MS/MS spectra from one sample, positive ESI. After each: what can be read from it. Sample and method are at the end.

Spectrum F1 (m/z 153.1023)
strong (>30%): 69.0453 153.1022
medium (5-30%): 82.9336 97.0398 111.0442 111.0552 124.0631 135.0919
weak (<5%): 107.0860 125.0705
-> Fragments: 111.0552 C5H7N2O+, 97.0398 C4H5N2O+, 69.0453 C3H5N2+. Composition C8H13N2O+; not identified further. RT = 2.3 min

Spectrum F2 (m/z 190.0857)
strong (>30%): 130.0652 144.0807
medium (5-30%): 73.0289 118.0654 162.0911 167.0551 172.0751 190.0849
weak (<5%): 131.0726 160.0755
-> Peaks explained: 172.0751 C11H10NO+, 162.0911 C10H12NO+, 144.0807 C10H10N+, 130.0652 C9H8N+, 118.0654 C8H8N+, 73.0289 C3H5O2+. Ion C11H12NO2+, likely [M+H]+ of C11H11NO2; structure open. Likely class: Indoles and derivatives. RT = 2.4 min.
Candidates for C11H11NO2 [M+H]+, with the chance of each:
2-hydroxy-3-(1H-indol-3-yl)propanal, O=CC(O)Cc1c[nH]c2ccccc12, p=0.13
2-hydroxy-3-(1H-indol-2-yl)propanal, O=CC(O)Cc1cc2ccccc2[nH]1, p=0.05
not listed, p=0.82

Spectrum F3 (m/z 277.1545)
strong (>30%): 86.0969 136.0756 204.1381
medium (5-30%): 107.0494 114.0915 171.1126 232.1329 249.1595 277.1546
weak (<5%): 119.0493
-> Main product ions: 204.1381 C13H18NO+, 136.0756 C8H10NO+, 107.0494 C7H7O+, 86.0969 C5H12N+. [M+H]+ of Cyclo(Tyr-Leu) (C15H20N2O3); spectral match. CC(C)CC1NC(=O)C(Cc2ccc(O)cc2)NC1=O Isomers are not excluded. RT = 2.4 min

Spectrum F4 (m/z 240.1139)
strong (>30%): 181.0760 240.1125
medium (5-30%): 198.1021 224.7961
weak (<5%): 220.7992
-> Fragment formulas: 198.1021 C12H12N3+, 181.0760 C12H9N2+. Ion C14H14N3O+, likely [M+H]+ of C14H13N3O; structure open. RT = 2.2 min.
Candidates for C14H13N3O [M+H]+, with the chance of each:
CC(=O)NCc1nccc2c1[nH]c1ccccc12 (in silico), p=0.14
not listed, p=0.86

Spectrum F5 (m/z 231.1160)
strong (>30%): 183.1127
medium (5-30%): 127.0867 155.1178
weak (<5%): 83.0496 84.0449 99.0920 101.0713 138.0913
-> Main product ions: 183.1127 C9H15N2O2+, 155.1178 C8H15N2O+. Composition C10H19N2O2S+; not identified further. Likely class: Carboximidic acids and derivatives. RT = 2.3 min

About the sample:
Sample origin: Escherichia coli
Acquired on: Q Exactive HF
Preparation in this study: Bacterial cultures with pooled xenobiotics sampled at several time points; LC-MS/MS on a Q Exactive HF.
Method: Q Exactive HF
Treatment: control (no xenobiotics)
Time: time point 6
Title: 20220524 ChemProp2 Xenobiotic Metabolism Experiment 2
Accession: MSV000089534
